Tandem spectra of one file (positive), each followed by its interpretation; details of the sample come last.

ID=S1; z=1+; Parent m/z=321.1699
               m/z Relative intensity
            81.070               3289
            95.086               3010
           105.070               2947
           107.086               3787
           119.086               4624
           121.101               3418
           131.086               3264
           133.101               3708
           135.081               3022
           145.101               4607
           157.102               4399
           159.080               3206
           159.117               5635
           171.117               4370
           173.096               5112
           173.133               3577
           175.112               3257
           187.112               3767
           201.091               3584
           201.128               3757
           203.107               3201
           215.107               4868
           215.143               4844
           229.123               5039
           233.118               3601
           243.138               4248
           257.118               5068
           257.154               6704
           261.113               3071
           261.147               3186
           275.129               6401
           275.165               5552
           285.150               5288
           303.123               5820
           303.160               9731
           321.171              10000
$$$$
Ion formula C18H25O5+; adduct and structure open. (p = 1.00). Eluted at 24 s.
Peak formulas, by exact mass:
- 81.070: C6H9+
- 95.086: C7H11+
- 105.070: C8H9+
- 107.086: C8H11+
- 119.086: C9H11+
- 121.101: C9H13+
- 131.086: C10H11+
- 133.101: C10H13+
- 135.081: C9H11O+
- 145.101: C11H13+
- 157.102: C12H13+
- 159.080: C11H11O+
- 159.117: C12H15+
- 171.117: C13H15+
- 173.096: C12H13O+
- 173.133: C13H17+
- 175.112: C12H15O+
- 187.112: C13H15O+
- 201.091: C13H13O2+
- 201.128: C14H17O+
- 203.107: C13H15O2+
- 215.107: C14H15O2+
- 215.143: C15H19O+
- 229.123: C15H17O2+ (C3H8O3 lost)
- 233.118: C14H17O3+ (C4H8O2 lost)
- 243.138: C16H19O2+ (C2H6O3 lost)
- 257.118: C16H17O3+ (C2H8O2 lost)
- 257.154: C17H21O2+ (CH2O2 + H2O lost)
- 261.113: C15H17O4+ (C3H8O lost)
- 275.129: C16H19O4+ (C2H6O lost)
- 275.165: C17H23O3+ (CH2O2 lost)
- 285.150: C18H21O3+ (2 H2O lost)
- 303.160: C18H23O4+ (H2O lost)
- 321.171: C18H25O5+ (precursor)

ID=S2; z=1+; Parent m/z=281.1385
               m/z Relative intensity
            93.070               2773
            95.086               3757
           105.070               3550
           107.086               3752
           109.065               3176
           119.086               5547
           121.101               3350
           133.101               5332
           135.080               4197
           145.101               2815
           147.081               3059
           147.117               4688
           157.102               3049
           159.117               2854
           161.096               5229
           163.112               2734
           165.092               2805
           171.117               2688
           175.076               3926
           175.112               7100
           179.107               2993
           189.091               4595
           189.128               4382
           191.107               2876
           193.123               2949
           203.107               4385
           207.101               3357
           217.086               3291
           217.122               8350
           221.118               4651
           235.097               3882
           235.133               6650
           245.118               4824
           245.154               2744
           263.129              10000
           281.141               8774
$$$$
No annotation. Eluted at 24 s.

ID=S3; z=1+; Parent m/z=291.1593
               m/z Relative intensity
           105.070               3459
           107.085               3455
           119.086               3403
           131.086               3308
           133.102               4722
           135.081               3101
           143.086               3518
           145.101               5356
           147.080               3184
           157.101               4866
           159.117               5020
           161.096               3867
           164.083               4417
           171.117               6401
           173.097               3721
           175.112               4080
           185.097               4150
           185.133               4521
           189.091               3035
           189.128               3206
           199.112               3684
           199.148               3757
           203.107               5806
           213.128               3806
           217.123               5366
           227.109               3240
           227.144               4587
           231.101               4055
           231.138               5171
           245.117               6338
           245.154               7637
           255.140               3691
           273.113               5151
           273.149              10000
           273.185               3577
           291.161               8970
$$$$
Ion formula C17H23O4+; adduct and structure open. (p = 1.00). Eluted at 28 s.
Peak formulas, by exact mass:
- 105.070: C8H9+
- 107.085: C8H11+
- 119.086: C9H11+
- 131.086: C10H11+
- 133.102: C10H13+
- 135.081: C9H11O+
- 143.086: C11H11+
- 145.101: C11H13+
- 147.080: C10H11O+
- 157.101: C12H13+
- 159.117: C12H15+
- 161.096: C11H13O+
- 164.083: C10H12O2+•
- 171.117: C13H15+
- 173.097: C12H13O+
- 175.112: C12H15O+
- 185.097: C13H13O+
- 185.133: C14H17+
- 189.091: C12H13O2+
- 189.128: C13H17O+
- 199.112: C14H15O+ (C3H8O3 lost)
- 199.148: C15H19+ (C2H4O4 lost)
- 203.107: C13H15O2+ (C4H8O2 lost)
- 213.128: C15H17O+ (C2H6O3 lost)
- 217.123: C14H17O2+ (C3H6O2 lost)
- 227.144: C16H19O+ (CH2O2 + H2O lost)
- 231.101: C14H15O3+ (C3H8O lost)
- 231.138: C15H19O2+ (C2H4O2 lost)
- 245.117: C15H17O3+ (C2H6O lost)
- 245.154: C16H21O2+ (CH2O2 lost)
- 273.149: C17H21O3+ (H2O lost)
- 291.161: C17H23O4+ (precursor)

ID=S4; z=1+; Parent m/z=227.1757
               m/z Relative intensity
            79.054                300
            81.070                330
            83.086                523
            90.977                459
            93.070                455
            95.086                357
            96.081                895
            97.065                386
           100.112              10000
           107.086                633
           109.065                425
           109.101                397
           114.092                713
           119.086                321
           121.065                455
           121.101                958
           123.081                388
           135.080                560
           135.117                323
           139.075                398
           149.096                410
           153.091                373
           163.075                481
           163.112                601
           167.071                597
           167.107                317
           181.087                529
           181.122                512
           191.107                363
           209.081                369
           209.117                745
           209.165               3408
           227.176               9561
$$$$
Ion formula C12H23N2O2+; adduct and structure open. (p = 0.97). Eluted at 30 s.
Peak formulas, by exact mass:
- 83.086: C6H11+
- 93.070: C7H9+
- 96.081: C6H10N+
- 100.112: C6H14N+
- 107.086: C8H11+
- 109.065: C7H9O+
- 114.092: C6H12NO+
- 121.065: C8H9O+
- 121.101: C9H13+
- 135.080: C9H11O+ (C3H12N2O lost)
- 149.096: C10H13O+ (C2H10N2O lost)
- 163.112: C11H15O+ (CH8N2O lost)
- 181.122: C11H17O2+ (CH6N2 lost)
- 209.165: C12H21N2O+ (H2O lost)
- 227.176: C12H23N2O2+ (precursor)

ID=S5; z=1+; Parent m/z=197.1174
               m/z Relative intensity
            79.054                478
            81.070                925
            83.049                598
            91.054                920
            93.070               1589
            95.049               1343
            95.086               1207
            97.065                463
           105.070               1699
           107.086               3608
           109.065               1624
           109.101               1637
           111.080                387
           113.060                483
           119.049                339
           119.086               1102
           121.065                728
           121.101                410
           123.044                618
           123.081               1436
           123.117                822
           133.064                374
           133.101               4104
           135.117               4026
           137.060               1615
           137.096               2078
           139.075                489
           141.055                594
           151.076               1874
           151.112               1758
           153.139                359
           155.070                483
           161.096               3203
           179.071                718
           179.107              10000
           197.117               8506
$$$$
[M+H]+ of C11H16O3. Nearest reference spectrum Loliolide, CC1(C)CC(O)CC2(C)OC(=O)C=C12; the fit is partial, so an isomer is as likely. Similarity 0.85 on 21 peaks. Eluted at 31 s.
Peak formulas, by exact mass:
- 79.054: C6H7+
- 81.070: C6H9+
- 83.049: C5H7O+
- 91.054: C7H7+
- 93.070: C7H9+
- 95.049: C6H7O+
- 95.086: C7H11+
- 105.070: C8H9+ (C3H8O3 lost)
- 107.086: C8H11+ (C3H6O3 lost)
- 109.065: C7H9O+ (C4H8O2 lost)
- 109.101: C8H13+ (C3H4O3 lost)
- 113.060: C6H9O2+ (C5H8O lost)
- 119.049: C8H7O+ (C3H10O2 lost)
- 119.086: C9H11+ (C2H6O3 lost)
- 121.065: C8H9O+ (C3H8O2 lost)
- 123.044: C7H7O2+ (C4H10O lost)
- 123.081: C8H11O+ (C3H6O2 lost)
- 123.117: C9H15+ (C2H2O3 lost)
- 133.101: C10H13+ (CH2O2 + H2O lost)
- 135.117: C10H15+ (CH2O3 lost)
- 137.060: C8H9O2+ (C3H8O lost)
- 137.096: C9H13O+ (C2H4O2 lost)
- 151.076: C9H11O2+ (C2H6O lost)
- 151.112: C10H15O+ (CH2O2 lost)
- 161.096: C11H13O+ (2 H2O lost)
- 179.107: C11H15O2+ (H2O lost)
- 197.117: C11H17O3+ (precursor)

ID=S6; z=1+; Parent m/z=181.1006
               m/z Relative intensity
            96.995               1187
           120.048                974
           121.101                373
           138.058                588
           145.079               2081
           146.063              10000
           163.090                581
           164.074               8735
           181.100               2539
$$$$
Likely formula C6H16N2O2S ([M+H]+, ion C6H17N2O2S+). (p = 0.77). Eluted at 34 s.
Peak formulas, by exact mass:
- 120.048: C4H10NOS+ (C2H7NO lost)
- 138.058: C4H12NO2S+ (C2H5N lost)
- 145.079: C6H13N2S+ (2 H2O lost)
- 146.063: C6H12NOS+ (H2O + NH3 lost)
- 163.090: C6H15N2OS+ (H2O lost)
- 164.074: C6H14NO2S+ (NH3 lost)
- 181.100: C6H17N2O2S+ (precursor)

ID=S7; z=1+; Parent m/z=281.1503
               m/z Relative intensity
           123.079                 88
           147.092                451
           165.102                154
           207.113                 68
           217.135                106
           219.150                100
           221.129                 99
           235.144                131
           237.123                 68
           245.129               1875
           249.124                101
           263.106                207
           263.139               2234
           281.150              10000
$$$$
Ion formula C14H21N2O4+; adduct and structure open. (p = 0.99). Eluted at 42 s.
Peak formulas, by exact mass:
- 147.092: C9H11N2+
- 165.102: C9H13N2O+
- 219.150: C13H19N2O+ (CH2O3 lost)
- 221.129: C12H17N2O2+ (C2H4O2 lost)
- 235.144: C13H19N2O2+ (CH2O2 lost)
- 245.129: C14H17N2O2+ (2 H2O lost)
- 249.124: C13H17N2O3+ (CH4O lost)
- 263.139: C14H19N2O3+ (H2O lost)
- 281.150: C14H21N2O4+ (precursor)

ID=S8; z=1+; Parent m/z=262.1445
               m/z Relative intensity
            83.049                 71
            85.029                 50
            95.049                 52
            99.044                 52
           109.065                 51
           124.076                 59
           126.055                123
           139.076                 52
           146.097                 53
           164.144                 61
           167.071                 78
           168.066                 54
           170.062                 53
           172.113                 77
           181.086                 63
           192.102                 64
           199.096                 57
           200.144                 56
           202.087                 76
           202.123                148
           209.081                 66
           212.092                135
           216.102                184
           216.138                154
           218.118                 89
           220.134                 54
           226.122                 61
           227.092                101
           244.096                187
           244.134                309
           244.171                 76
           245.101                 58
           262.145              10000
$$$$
Ion formula C15H20NO3+; adduct and structure open. (p = 0.99). Eluted at 49 s.
Possible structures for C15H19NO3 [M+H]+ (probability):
- 32% O=C1C=C2C(CCN3C(=O)CC4CCCCC243)CO1
- 10% CC1=C2CC34OC3(C)CC3NC34C(C)CC2OC1=O
- 58% something else
Peak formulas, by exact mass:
- 83.049: C5H7O+
- 85.029: C4H5O2+
- 95.049: C6H7O+
- 99.044: C5H7O2+
- 109.065: C7H9O+
- 124.076: C7H10NO+
- 126.055: C6H8NO2+
- 139.076: C8H11O2+
- 146.097: C10H12N+
- 164.144: C11H18N+ (C4H2O3 lost)
- 167.071: C9H11O3+ (C6H9N lost)
- 168.066: C8H10NO3+ (C7H10 lost)
- 172.113: C12H14N+ (C3H6O3 lost)
- 181.086: C10H13O3+ (C5H7N lost)
- 192.102: C11H14NO2+ (C4H6O lost)
- 200.144: C14H18N+ (CH2O3 lost)
- 202.087: C12H12NO2+ (C3H8O lost)
- 202.123: C13H16NO+ (C2H4O2 lost)
- 216.102: C13H14NO2+ (C2H6O lost)
- 216.138: C14H18NO+ (CH2O2 lost)
- 218.118: C13H16NO2+ (C2H4O lost)
- 220.134: C13H18NO2+ (C2H2O lost)
- 226.122: C15H16NO+ (2 H2O lost)
- 244.134: C15H18NO2+ (H2O lost)
- 262.145: C15H20NO3+ (precursor)

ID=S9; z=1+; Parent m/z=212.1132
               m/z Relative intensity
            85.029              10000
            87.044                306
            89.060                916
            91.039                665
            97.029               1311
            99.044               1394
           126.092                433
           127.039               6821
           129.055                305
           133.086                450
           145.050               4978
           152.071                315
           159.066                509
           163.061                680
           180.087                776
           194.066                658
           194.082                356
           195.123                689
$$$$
Likely formula C7H14O6 ([M+NH4]+, ion C7H18NO6+). (p = 0.96). Eluted at 52 s.
Possible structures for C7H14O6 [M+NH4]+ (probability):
- 49% Methyl beta-galactoside, COC1OC(CO)C(O)C(O)C1O
- 11% 1-(5-hydroxy-4-methoxy-1,3-dioxan-2-yl)ethane-1,2-diol, COC1OC(C(O)CO)OCC1O
- 40% something else
Peak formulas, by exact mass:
- 85.029: C4H5O2+
- 89.060: C4H9O2+
- 91.039: C3H7O3+
- 97.029: C5H5O2+
- 99.044: C5H7O2+
- 127.039: C6H7O3+ (CH11NO3 lost)
- 133.086: C6H13O3+ (CH5NO3 lost)
- 145.050: C6H9O4+ (CH9NO2 lost)
- 159.066: C7H11O4+ (2 H2O + NH3 lost)
- 163.061: C6H11O5+ (CH7NO lost)
- 180.087: C6H14NO5+ (CH4O lost)

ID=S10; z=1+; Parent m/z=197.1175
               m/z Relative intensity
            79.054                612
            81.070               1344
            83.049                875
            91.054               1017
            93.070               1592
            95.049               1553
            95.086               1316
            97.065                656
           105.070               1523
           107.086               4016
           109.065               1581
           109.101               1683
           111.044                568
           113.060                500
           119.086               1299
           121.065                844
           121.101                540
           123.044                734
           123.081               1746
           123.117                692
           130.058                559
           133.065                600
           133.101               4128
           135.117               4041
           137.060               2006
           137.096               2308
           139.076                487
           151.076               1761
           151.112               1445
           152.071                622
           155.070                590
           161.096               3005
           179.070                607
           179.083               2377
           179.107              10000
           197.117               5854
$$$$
Formula C11H16O3, ion [M+H]+. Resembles Loliolide (C12(C)CC(O)CC(C)(C)C1=CC(=O)O2) but not peak for peak; possibly an isomer. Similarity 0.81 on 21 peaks. Eluted at 53 s.
Peak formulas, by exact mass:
- 79.054: C6H7+
- 81.070: C6H9+
- 83.049: C5H7O+
- 91.054: C7H7+
- 93.070: C7H9+
- 95.049: C6H7O+
- 95.086: C7H11+
- 105.070: C8H9+ (C3H8O3 lost)
- 107.086: C8H11+ (C3H6O3 lost)
- 109.065: C7H9O+ (C4H8O2 lost)
- 109.101: C8H13+ (C3H4O3 lost)
- 113.060: C6H9O2+ (C5H8O lost)
- 119.086: C9H11+ (C2H6O3 lost)
- 121.065: C8H9O+ (C3H8O2 lost)
- 123.044: C7H7O2+ (C4H10O lost)
- 123.081: C8H11O+ (C3H6O2 lost)
- 123.117: C9H15+ (C2H2O3 lost)
- 133.101: C10H13+ (CH2O2 + H2O lost)
- 135.117: C10H15+ (CH2O3 lost)
- 137.060: C8H9O2+ (C3H8O lost)
- 137.096: C9H13O+ (C2H4O2 lost)
- 151.076: C9H11O2+ (C2H6O lost)
- 151.112: C10H15O+ (CH2O2 lost)
- 161.096: C11H13O+ (2 H2O lost)
- 179.107: C11H15O2+ (H2O lost)
- 197.117: C11H17O3+ (precursor)

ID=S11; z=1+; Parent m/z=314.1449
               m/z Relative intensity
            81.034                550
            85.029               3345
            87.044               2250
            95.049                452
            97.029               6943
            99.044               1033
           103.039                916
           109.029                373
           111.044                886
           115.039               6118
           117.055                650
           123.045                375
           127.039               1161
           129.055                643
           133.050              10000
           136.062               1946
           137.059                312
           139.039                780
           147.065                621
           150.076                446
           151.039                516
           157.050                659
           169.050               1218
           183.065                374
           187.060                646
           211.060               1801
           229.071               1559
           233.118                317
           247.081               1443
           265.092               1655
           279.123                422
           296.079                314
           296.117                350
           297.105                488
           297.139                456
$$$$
Likely formula C11H20O9 ([M+NH4]+, ion C11H24NO9+). (p = 0.98). Eluted at 55 s.
Peak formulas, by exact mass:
- 81.034: C5H5O+
- 85.029: C4H5O2+
- 87.044: C4H7O2+
- 95.049: C6H7O+
- 97.029: C5H5O2+
- 99.044: C5H7O2+
- 103.039: C4H7O3+
- 111.044: C6H7O2+
- 115.039: C5H7O3+
- 117.055: C5H9O3+
- 127.039: C6H7O3+
- 129.055: C6H9O3+
- 133.050: C5H9O4+
- 139.039: C7H7O3+
- 147.065: C6H11O4+
- 150.076: C5H12NO4+
- 151.039: C8H7O3+
- 157.050: C7H9O4+
- 169.050: C8H9O4+
- 187.060: C8H11O5+
- 211.060: C10H11O5+
- 229.071: C10H13O6+ (CH11NO3 lost)
- 247.081: C10H15O7+ (CH9NO2 lost)
- 265.092: C10H17O8+ (CH7NO lost)

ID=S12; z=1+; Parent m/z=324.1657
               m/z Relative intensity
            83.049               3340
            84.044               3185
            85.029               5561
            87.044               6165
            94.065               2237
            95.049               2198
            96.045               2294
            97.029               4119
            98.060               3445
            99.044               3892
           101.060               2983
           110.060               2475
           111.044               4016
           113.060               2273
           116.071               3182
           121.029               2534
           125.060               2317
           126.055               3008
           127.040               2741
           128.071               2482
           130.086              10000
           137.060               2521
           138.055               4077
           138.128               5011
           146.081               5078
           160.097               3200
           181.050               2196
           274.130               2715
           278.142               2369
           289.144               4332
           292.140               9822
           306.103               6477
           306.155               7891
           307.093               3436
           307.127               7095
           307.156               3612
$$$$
Ion formula C13H26NO8+; adduct and structure open. (p = 0.99). Eluted at 56 s.
Peak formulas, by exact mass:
- 83.049: C5H7O+
- 84.044: C4H6NO+
- 85.029: C4H5O2+
- 87.044: C4H7O2+
- 94.065: C6H8N+
- 95.049: C6H7O+
- 96.045: C5H6NO+
- 97.029: C5H5O2+
- 98.060: C5H8NO+
- 99.044: C5H7O2+
- 101.060: C5H9O2+
- 110.060: C6H8NO+
- 111.044: C6H7O2+
- 113.060: C6H9O2+
- 116.071: C5H10NO2+
- 121.029: C7H5O2+
- 125.060: C7H9O2+
- 126.055: C6H8NO2+
- 127.040: C6H7O3+
- 128.071: C6H10NO2+
- 130.086: C6H12NO2+
- 137.060: C8H9O2+
- 138.055: C7H8NO2+
- 138.128: C9H16N+
- 146.081: C6H12NO3+
- 160.097: C7H14NO3+
- 274.130: C12H20NO6+ (CH6O2 lost)
- 292.140: C12H22NO7+ (CH4O lost)
- 306.155: C13H24NO7+ (H2O lost)

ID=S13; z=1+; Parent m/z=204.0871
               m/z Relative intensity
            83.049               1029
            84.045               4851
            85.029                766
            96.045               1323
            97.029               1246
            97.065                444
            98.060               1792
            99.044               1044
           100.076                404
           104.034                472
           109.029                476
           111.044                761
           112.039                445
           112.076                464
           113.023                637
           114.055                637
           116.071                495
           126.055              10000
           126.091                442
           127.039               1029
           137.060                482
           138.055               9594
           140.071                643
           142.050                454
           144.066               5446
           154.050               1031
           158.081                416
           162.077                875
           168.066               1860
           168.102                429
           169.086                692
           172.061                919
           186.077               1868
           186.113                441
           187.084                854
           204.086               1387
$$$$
Ion formula C8H14NO5+; adduct and structure open. (p = 1.00). Eluted at 56 s.
Peak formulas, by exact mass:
- 83.049: C5H7O+
- 84.045: C4H6NO+
- 85.029: C4H5O2+
- 96.045: C5H6NO+
- 97.029: C5H5O2+
- 97.065: C6H9O+
- 98.060: C5H8NO+
- 99.044: C5H7O2+
- 100.076: C5H10NO+
- 104.034: C3H6NO3+
- 109.029: C6H5O2+ (C2H9NO3 lost)
- 111.044: C6H7O2+ (C2H7NO3 lost)
- 112.039: C5H6NO2+ (C3H8O3 lost)
- 112.076: C6H10NO+ (C2H4O4 lost)
- 113.023: C5H5O3+ (C3H9NO2 lost)
- 114.055: C5H8NO2+ (C3H6O3 lost)
- 116.071: C5H10NO2+ (C3H4O3 lost)
- 126.055: C6H8NO2+ (C2H6O3 lost)
- 126.091: C7H12NO+ (CH2O4 lost)
- 127.039: C6H7O3+ (C2H7NO2 lost)
- 138.055: C7H8NO2+ (CH6O3 lost)
- 140.071: C7H10NO2+ (CH2O2 + H2O lost)
- 142.050: C6H8NO3+ (C2H6O2 lost)
- 144.066: C6H10NO3+ (C2H4O2 lost)
- 154.050: C7H8NO3+ (CH6O2 lost)
- 158.081: C7H12NO3+ (CH2O2 lost)
- 162.077: C6H12NO4+ (C2H2O lost)
- 168.066: C8H10NO3+ (2 H2O lost)
- 172.061: C7H10NO4+ (CH4O lost)
- 186.077: C8H12NO4+ (H2O lost)
- 204.086: C8H14NO5+ (precursor)

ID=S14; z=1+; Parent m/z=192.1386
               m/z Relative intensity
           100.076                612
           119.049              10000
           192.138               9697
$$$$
Ion formula C12H18NO+; adduct and structure open. (p = 1.00). Eluted at 57 s.
Peak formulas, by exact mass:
- 100.076: C5H10NO+ (C7H8 lost)
- 119.049: C8H7O+ (C4H11N lost)
- 192.138: C12H18NO+ (precursor)

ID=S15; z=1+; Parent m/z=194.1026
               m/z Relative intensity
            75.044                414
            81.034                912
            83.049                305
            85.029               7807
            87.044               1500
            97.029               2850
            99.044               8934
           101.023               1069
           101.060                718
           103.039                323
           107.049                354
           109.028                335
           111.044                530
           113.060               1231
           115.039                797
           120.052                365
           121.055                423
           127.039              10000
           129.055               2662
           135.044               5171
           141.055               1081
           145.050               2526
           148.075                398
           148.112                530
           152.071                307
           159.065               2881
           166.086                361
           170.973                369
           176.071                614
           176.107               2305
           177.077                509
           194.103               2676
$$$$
Likely formula C7H12O5 ([M+NH4]+, ion C7H16NO5+). (p = 0.98). Eluted at 57 s.
Peak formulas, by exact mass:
- 75.044: C3H7O2+
- 81.034: C5H5O+
- 85.029: C4H5O2+
- 87.044: C4H7O2+
- 97.029: C5H5O2+ (C2H11NO3 lost)
- 99.044: C5H7O2+ (C2H9NO3 lost)
- 101.023: C4H5O3+ (C3H11NO2 lost)
- 101.060: C5H9O2+ (C2H7NO3 lost)
- 111.044: C6H7O2+ (CH9NO3 lost)
- 113.060: C6H9O2+ (CH7NO3 lost)
- 115.039: C5H7O3+ (C2H9NO2 lost)
- 127.039: C6H7O3+ (CH9NO2 lost)
- 129.055: C6H9O3+ (CH7NO2 lost)
- 141.055: C7H9O3+ (2 H2O + NH3 lost)
- 145.050: C6H9O4+ (CH7NO lost)
- 159.065: C7H11O4+ (H2O + NH3 lost)
- 177.077: C7H13O5+ (NH3 lost)
- 194.103: C7H16NO5+ (precursor)

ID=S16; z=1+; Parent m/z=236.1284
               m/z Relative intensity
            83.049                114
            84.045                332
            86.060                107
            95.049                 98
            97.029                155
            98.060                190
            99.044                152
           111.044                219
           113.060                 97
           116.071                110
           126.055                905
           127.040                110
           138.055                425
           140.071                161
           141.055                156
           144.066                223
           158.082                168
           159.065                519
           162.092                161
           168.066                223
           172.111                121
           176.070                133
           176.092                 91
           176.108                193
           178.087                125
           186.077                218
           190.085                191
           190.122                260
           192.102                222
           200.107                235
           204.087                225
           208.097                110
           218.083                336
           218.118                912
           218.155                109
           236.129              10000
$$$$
Ion formula C13H18NO3+; adduct and structure open. (p = 0.99). Eluted at 58 s.
Peak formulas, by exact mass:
- 83.049: C5H7O+
- 84.045: C4H6NO+
- 86.060: C4H8NO+
- 95.049: C6H7O+
- 97.029: C5H5O2+
- 98.060: C5H8NO+
- 99.044: C5H7O2+
- 111.044: C6H7O2+
- 113.060: C6H9O2+
- 116.071: C5H10NO2+
- 126.055: C6H8NO2+
- 127.040: C6H7O3+
- 138.055: C7H8NO2+ (C6H10O lost)
- 140.071: C7H10NO2+ (C6H8O lost)
- 141.055: C7H9O3+ (C6H9N lost)
- 144.066: C6H10NO3+ (C7H8 lost)
- 158.082: C7H12NO3+ (C6H6 lost)
- 162.092: C10H12NO+ (C3H6O2 lost)
- 168.066: C8H10NO3+ (C5H8 lost)
- 176.070: C10H10NO2+ (C3H8O lost)
- 176.108: C11H14NO+ (C2H4O2 lost)
- 178.087: C10H12NO2+ (C3H6O lost)
- 190.122: C12H16NO+ (CH2O2 lost)
- 192.102: C11H14NO2+ (C2H4O lost)
- 200.107: C13H14NO+ (2 H2O lost)
- 208.097: C11H14NO3+ (C2H4 lost)
- 218.118: C13H16NO2+ (H2O lost)
- 236.129: C13H18NO3+ (precursor)

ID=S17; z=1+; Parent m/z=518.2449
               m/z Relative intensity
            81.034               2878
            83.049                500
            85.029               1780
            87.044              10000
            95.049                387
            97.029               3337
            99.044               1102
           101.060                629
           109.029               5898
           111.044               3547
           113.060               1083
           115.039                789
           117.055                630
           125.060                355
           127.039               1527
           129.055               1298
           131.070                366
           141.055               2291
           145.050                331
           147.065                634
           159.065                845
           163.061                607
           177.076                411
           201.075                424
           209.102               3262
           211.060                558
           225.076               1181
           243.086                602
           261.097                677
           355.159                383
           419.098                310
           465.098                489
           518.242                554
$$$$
Likely formula C20H36O14 ([M+NH4]+, ion C20H40NO14+). (p = 0.98). Eluted at 61 s.
Peak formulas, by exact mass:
- 81.034: C5H5O+
- 83.049: C5H7O+
- 85.029: C4H5O2+
- 87.044: C4H7O2+
- 97.029: C5H5O2+
- 99.044: C5H7O2+
- 101.060: C5H9O2+
- 109.029: C6H5O2+
- 111.044: C6H7O2+
- 113.060: C6H9O2+
- 115.039: C5H7O3+
- 117.055: C5H9O3+
- 127.039: C6H7O3+
- 129.055: C6H9O3+
- 141.055: C7H9O3+
- 147.065: C6H11O4+
- 159.065: C7H11O4+
- 163.061: C6H11O5+
- 177.076: C7H13O5+
- 209.102: C8H17O6+
- 211.060: C10H11O5+
- 225.076: C11H13O5+
- 243.086: C11H15O6+
- 261.097: C11H17O7+
- 518.242: C20H40NO14+ (precursor)

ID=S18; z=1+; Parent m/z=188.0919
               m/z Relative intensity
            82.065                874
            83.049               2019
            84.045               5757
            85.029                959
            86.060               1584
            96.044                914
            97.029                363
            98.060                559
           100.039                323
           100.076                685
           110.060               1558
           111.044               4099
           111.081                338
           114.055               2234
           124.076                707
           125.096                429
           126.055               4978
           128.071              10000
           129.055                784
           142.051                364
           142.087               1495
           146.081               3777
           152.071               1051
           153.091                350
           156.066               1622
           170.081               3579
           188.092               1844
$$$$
Ion formula C8H14NO4+; adduct and structure open. (p = 1.00). Eluted at 65 s.
Peak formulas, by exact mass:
- 82.065: C5H8N+
- 83.049: C5H7O+
- 84.045: C4H6NO+
- 85.029: C4H5O2+
- 86.060: C4H8NO+
- 96.044: C5H6NO+ (C3H8O3 lost)
- 98.060: C5H8NO+ (C3H6O3 lost)
- 100.076: C5H10NO+ (C3H4O3 lost)
- 110.060: C6H8NO+ (C2H6O3 lost)
- 111.044: C6H7O2+ (C2H7NO2 lost)
- 114.055: C5H8NO2+ (C3H6O2 lost)
- 124.076: C7H10NO+ (CH2O2 + H2O lost)
- 126.055: C6H8NO2+ (C2H6O2 lost)
- 128.071: C6H10NO2+ (C2H4O2 lost)
- 129.055: C6H9O3+ (C2H5NO lost)
- 142.087: C7H12NO2+ (CH2O2 lost)
- 146.081: C6H12NO3+ (C2H2O lost)
- 152.071: C8H10NO2+ (2 H2O lost)
- 156.066: C7H10NO3+ (CH4O lost)
- 170.081: C8H12NO3+ (H2O lost)
- 188.092: C8H14NO4+ (precursor)

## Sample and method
Source given for the study: environmental samples
MS platform: Q Exactive
Study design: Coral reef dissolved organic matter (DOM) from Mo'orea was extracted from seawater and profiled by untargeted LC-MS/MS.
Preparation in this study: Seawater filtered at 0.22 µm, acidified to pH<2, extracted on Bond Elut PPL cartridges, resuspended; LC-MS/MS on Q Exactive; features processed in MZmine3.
Material: seawater DOM (PPL extract)
Method: Q Exactive LC-MS/MS, PPL extract
Setting: coral reef, Mo'orea
Project: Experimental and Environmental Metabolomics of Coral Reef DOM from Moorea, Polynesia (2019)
